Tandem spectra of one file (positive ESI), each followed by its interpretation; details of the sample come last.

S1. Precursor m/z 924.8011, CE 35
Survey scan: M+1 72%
601.5207	100	C39H69O4+
627.5363	96	C41H71O4+
625.5207	91	C41H69O4+
599.5052	19	C39H67O4+
95.0855	19	C7H11+
907.7775	17	C59H103O6+ (NH3 lost)
629.5521	14	C41H73O4+
121.1012	13
109.1012	13	C8H13+
289.2529	11	C20H33O+
Assignment: Lipid: TG 56:6 (C59H102O6, [M+NH4]+). Retention 12.1 min.

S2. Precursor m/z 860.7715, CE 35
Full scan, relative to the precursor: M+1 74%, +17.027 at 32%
563.5040	100	C36H67O4+
561.4885	82	C36H65O4+
601.5201	58	C39H69O4+
589.5197	45	C38H69O4+
573.4887	35	C37H65O4+
95.0854	17	C7H11+
575.5041	14	C37H67O4+
109.1010	10	C8H13+
123.1166	6	C9H15+
97.1010	6	C7H13+
Assignment: Lipid: TG 51:3 (C54H98O6, [M+NH4]+). Retention 12.1 min.

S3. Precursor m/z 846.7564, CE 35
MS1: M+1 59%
549.4897	100	C35H65O4+
575.5049	80	C37H67O4+
573.4896	68	C37H65O4+
547.4738	62	C35H63O4+
601.5208	32	C39H69O4+
95.0856	15	C7H11+
603.5366	15	C39H71O4+
109.1013	8	C8H13+
121.1014	8
135.1169	7
Assignment: triacylglycerol; TG 50:3; C53H96O6; [M+NH4]+. Retention 12.1 min.

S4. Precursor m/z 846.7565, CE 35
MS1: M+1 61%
575.5048	100	C37H67O4+
547.4737	77	C35H63O4+
95.0854	7	C7H11+
121.1012	7
135.1168	6
603.5368	6	C39H71O4+
237.2217	5	C16H29O+
Assignment: Level 3: TG 50:3 | C53H96O6 | [M+NH4]+. Retention 11.9 min.

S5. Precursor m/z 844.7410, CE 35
573.4870	100	C37H65O4+
547.4729	65	C35H63O4+
645.2831	59
549.4913	56
462.8925	50
323.0830	49
159.9104	44
153.8822	35
110.0193	33
124.9731	32
Assignment: Lipid: TG 50:4 (C53H94O6, [M+NH4]+). Retention 12.1 min.

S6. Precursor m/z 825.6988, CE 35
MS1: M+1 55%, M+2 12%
825.6960	100	precursor
521.4585	2	C33H61O4+
543.4396	2
571.4709	2
549.4893	2	C35H65O4+
597.4872	1	C37H66NaO4+
95.0855	1	C7H11+
569.4552	1	C35H62NaO4+
575.5037	1
109.1012	1	C8H13+
Assignment: C51H94NaO6+; most likely C51H94O6 as [M+Na]+. No structure assigned. Likely class: Glycerolipids. Confidence 0.98. Retention 11.9 min.

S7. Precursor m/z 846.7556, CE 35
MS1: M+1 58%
575.5046	100	C37H67O4+
547.4735	94	C35H63O4+
549.4891	25	C35H65O4+
573.4892	14	C37H65O4+
603.5361	13	C39H71O4+
601.5201	10	C39H69O4+
95.0856	9	C7H11+
121.1013	7
135.1170	7
237.2217	6	C16H29O+
Assignment: triacylglycerol; TG 50:3; C53H96O6; [M+NH4]+. Retention 11.9 min.

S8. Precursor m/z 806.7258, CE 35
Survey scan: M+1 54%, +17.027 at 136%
563.5049	100	C36H67O4+
549.4893	75	C35H65O4+
507.4426	74	C32H59O4+
577.5204	56	C37H69O4+
533.4583	47	C34H61O4+
547.4744	34	C35H63O4+
535.4735	34	C34H63O4+
521.4579	32	C33H61O4+
95.0855	22	C7H11+
121.1012	22
Assignment: Lipid: TG 47:2 (C50H92O6, [M+NH4]+). Only the total of carbons and double bonds is known. Retention 11.9 min.

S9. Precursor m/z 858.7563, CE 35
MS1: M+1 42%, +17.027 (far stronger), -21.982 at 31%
561.4895	100	C36H65O4+
601.5203	70	C39H69O4+
559.4724	55	C36H63O4+
537.4888	48	C34H65O4+
133.0862	41
563.5065	34
95.0856	34	C7H11+
573.4897	30	C37H65O4+
599.5035	30	C39H67O4+
339.2894	27	C21H39O3+
Assignment: triacylglycerol; TG 51:4; C54H96O6; [M+NH4]+. Sum composition; the individual chains are not resolved. Retention 12.0 min.

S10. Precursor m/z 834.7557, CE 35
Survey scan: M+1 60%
535.4738	100	C34H63O4+
575.5048	80	C37H67O4+
563.5049	80	C36H67O4+
561.4893	67	C36H65O4+
537.4894	63	C34H65O4+
547.4738	29	C35H63O4+
549.4895	27	C35H65O4+
589.5210	25	C38H69O4+
95.0856	21	C7H11+
109.1013	11	C8H13+
Assignment: [M+NH4]+ of TG 49:2, C52H96O6 (rule-based lipid annotation). Only the total of carbons and double bonds is known. Retention 12.1 min.

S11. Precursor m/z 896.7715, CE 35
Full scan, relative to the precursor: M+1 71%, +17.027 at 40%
551.5047	100	C35H67O4+
623.5045	58	C41H67O4+
311.2383	11	C22H31O+
313.2743	10	C19H37O3+
95.0855	9	C7H11+
576.7602	7
608.8379	7
270.8765	6
105.0701	6	C8H9+
432.7357	6
Assignment: triacylglycerol; TG 54:6; C57H98O6; [M+NH4]+. Retention 12.1 min.

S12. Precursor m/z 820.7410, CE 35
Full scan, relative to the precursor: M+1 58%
547.4734	100	C35H63O4+
521.4578	87	C33H61O4+
575.5045	63	C37H67O4+
549.4890	58	C35H65O4+
523.4733	52	C33H63O4+
95.0853	26	C7H11+
577.5200	19	C37H69O4+
109.1009	16	C8H13+
603.5366	16	C39H71O4+
121.1010	10
Assignment: [M+NH4]+ of TG 48:2, C51H94O6 (rule-based lipid annotation). Only the total of carbons and double bonds is known. Retention 12.0 min.

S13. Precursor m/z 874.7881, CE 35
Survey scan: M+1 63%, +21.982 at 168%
577.5209	100	C37H69O4+
133.0861	96
859.6450	75
603.5337	60	C39H71O4+
430.8245	57
100.1123	53
759.5778	52
177.1124	51
219.0375	38
258.1433	37
Assignment: Ion formula C55H104NO6+; adduct and structure open. Likely class: Glycerolipids. Confidence 0.95. Retention 11.9 min.

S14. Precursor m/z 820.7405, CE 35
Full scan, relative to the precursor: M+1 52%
577.5204	100	C37H69O4+
547.4736	99	C35H63O4+
521.4578	98	C33H61O4+
549.4891	63	C35H65O4+
575.5047	46	C37H67O4+
523.4733	34	C33H63O4+
95.0853	17	C7H11+
603.5361	14	C39H71O4+
313.2741	13	C19H37O3+
109.1009	13	C8H13+
Assignment: Level 3: TG 48:2 | C51H94O6 | [M+NH4]+. Retention 12.1 min.

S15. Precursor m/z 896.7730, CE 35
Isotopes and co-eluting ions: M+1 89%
549.4892	100	C35H65O4+
575.5030	40	C37H67O4+
623.5054	32	C41H67O4+
577.5198	28	C37H69O4+
625.5140	27
599.5066	24	C39H67O4+
95.0854	19	C7H11+
538.2880	17
253.0903	17
487.8293	16
Assignment: Level 3: TG 54:6 | C57H98O6 | [M+NH4]+. Retention 12.0 min.

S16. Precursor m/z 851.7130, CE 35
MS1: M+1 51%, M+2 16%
851.7110	100	precursor
569.4561	2
573.4871	1
547.4736	1	C35H63O4+
549.4872	1
595.4708	1	C37H64NaO4+
575.5043	1	C37H67O4+
95.0856	1	C7H11+
597.4886	1	C39H65O4+
571.4709	1
Assignment: C53H96NaO6+; most likely C53H96O6 as [M+Na]+. No structure assigned. Confidence 0.92. Retention 12.1 min.

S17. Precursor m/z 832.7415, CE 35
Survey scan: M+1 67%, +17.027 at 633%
575.5049	100	C37H67O4+
535.4737	68	C34H63O4+
533.4584	68	C34H61O4+
559.4739	66	C36H63O4+
561.4893	64	C36H65O4+
589.5204	55	C38H69O4+
573.4894	47	C37H65O4+
547.4740	45	C35H63O4+
537.4893	39	C34H65O4+
95.0855	30	C7H11+
Assignment: Lipid: TG 49:3 (C52H94O6, [M+NH4]+). Retention 11.9 min.

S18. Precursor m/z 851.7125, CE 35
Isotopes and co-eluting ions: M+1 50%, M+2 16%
851.7114	100	precursor
597.4868	3
569.4548	3
547.4725	2
575.5048	2	C37H67O4+
121.1011	1
95.0855	1	C7H11+
579.5162	1	C40H67O2+
549.4841	1	C33H66NaO4+
578.5159	1
Assignment: C53H96NaO6+; most likely C53H96O6 as [M+Na]+. No structure assigned. Confidence 0.92. Retention 11.9 min.

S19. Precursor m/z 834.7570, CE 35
563.5054	100	C36H67O4+
535.4745	90	C34H63O4+
575.5049	71	C37H67O4+
133.0863	46
89.0597	37
177.1125	24
547.4740	23	C35H63O4+
95.0856	21	C7H11+
603.5358	16	C39H71O4+
635.3845	14
Assignment: [M+NH4]+ of TG 49:2, C52H96O6 (rule-based lipid annotation). Retention 12.0 min.

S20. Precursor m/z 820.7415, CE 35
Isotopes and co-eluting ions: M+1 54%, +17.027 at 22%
577.5206	100	C37H69O4+
547.4736	64	C35H63O4+
521.4581	53	C33H61O4+
549.4890	27	C35H65O4+
523.4736	16	C33H63O4+
575.5048	15	C37H67O4+
95.0856	14	C7H11+
313.2745	12	C19H37O3+
339.2906	12	C21H39O3+
121.1013	9
Assignment: Lipid: TG 48:2 (C51H94O6, [M+NH4]+). Retention 12.1 min.

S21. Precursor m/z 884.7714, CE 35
563.5043	100	C36H67O4+
585.4892	15	C38H65O4+
625.5218	15	C41H69O4+
599.5043	15	C39H67O4+
287.2374	13	C20H31O+
269.2260	13	C20H29+
95.0857	13	C7H11+
611.5080	12
133.1012	9	C10H13+
203.1798	9	C15H23+
Assignment: Lipid: TG 53:5 (C56H98O6, [M+NH4]+). Sum composition; the individual chains are not resolved. Retention 12.1 min.

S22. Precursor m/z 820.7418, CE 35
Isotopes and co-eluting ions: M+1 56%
521.4579	100	C33H61O4+
549.4891	93	C35H65O4+
575.5046	49	C37H67O4+
547.4736	38	C35H63O4+
603.5366	23	C39H71O4+
95.0853	12	C7H11+
109.1009	7	C8H13+
121.1010	7
135.1166	6
577.5206	6	C37H69O4+
Assignment: triacylglycerol; TG 48:2; C51H94O6; [M+NH4]+. Retention 11.9 min.

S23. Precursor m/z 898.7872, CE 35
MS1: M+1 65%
601.5204	100	C39H69O4+
599.5049	88	C39H67O4+
603.5363	21	C39H71O4+
95.0854	20	C7H11+
121.1012	11
135.1168	9
109.1011	9	C8H13+
263.2374	8	C18H31O+
265.2529	8	C18H33O+
339.2904	7	C21H39O3+
Assignment: [M+NH4]+ of TG 54:5, C57H100O6 (rule-based lipid annotation). Retention 12.1 min.

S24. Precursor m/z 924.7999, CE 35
627.5363	100	C41H71O4+
599.5052	50	C39H67O4+
601.5209	21	C39H69O4+
625.5204	18	C41H69O4+
95.0855	16	C7H11+
907.7762	12	C59H103O6+ (NH3 lost)
109.1012	8	C8H13+
577.5164	6
121.1012	6
107.0856	5	C8H11+
Assignment: Lipid: TG 56:6 (C59H102O6, [M+NH4]+). Retention 12.1 min.

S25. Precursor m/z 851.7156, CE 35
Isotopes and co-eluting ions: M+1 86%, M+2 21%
851.7112	100	precursor
597.4872	4
569.4559	3
575.5045	2	C37H67O4+
547.4728	2	C35H63O4+
135.1171	1
95.0855	1	C7H11+
121.1013	1
549.4809	1
237.2217	1	C16H29O+
Assignment: C53H96NaO6+; most likely C53H96O6 as [M+Na]+. No structure assigned. Confidence 0.92. Retention 11.9 min.

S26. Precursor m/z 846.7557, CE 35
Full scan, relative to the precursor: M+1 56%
573.4891	100	C37H65O4+
547.4736	91	C35H63O4+
549.4891	90	C35H65O4+
575.5046	84	C37H67O4+
603.5365	55	C39H71O4+
95.0855	30	C7H11+
601.5205	28	C39H69O4+
339.2904	22	C21H39O3+
109.1011	20	C8H13+
121.1012	19
Assignment: Level 3: TG 50:3 | C53H96O6 | [M+NH4]+. Sum composition; the individual chains are not resolved. Retention 12.1 min.

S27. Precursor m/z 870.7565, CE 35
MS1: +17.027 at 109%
573.4896	100	C37H65O4+
599.5080	56
766.6365	39
389.0720	38
266.2055	37
222.9790	30
133.8374	25
108.0937	20
Assignment: [M+NH4]+ of TG 52:5, C55H96O6 (rule-based lipid annotation). Sum composition; the individual chains are not resolved. Retention 12.1 min.

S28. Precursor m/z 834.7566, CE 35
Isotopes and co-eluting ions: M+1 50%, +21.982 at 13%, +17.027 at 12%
535.4736	100	C34H63O4+
563.5047	89	C36H67O4+
575.5046	51	C37H67O4+
547.4737	36	C35H63O4+
591.5364	13	C38H71O4+
95.0856	12	C7H11+
603.5363	9	C39H71O4+
109.1013	8	C8H13+
537.4888	7	C34H65O4+
121.1013	7
Assignment: triacylglycerol; TG 49:2; C52H96O6; [M+NH4]+. Retention 12.1 min.

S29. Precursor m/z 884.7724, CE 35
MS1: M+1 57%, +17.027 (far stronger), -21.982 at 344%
563.5048	100	C36H67O4+
625.5192	15	C41H69O4+
95.0855	14	C7H11+
611.5039	14	C40H67O4+
585.4869	14	C38H65O4+
287.2370	13	C20H31O+
203.1794	11	C15H23+
269.2270	10	C20H29+
339.2897	10	C21H39O3+
91.0543	9	C7H7+
Assignment: C56H102NO6+; most likely C56H98O6 as [M+NH4]+. No structure assigned. Likely class: Glycerolipids. Confidence 0.95. Retention 12.1 min.

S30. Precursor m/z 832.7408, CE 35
575.5043	100	C37H67O4+
533.4580	74	C34H61O4+
89.0598	60
535.4724	58	C34H63O4+
133.0863	57
547.4775	39
95.0856	35	C7H11+
121.1015	32
283.9696	31
184.8423	30
Assignment: C52H98NO6+; most likely C52H94O6 as [M+NH4]+. No structure assigned. Confidence 1.00. Retention 12.0 min.

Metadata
Organism or sample type: Homo sapiens
MS platform: Obitrap ID-X Tribrid
Method: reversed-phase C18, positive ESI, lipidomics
Decomposition stage: Fresh
Material: tibial bone
Clinical group: deceased body donor
Time: 2-10 days (fresh, pre-placement)
Project: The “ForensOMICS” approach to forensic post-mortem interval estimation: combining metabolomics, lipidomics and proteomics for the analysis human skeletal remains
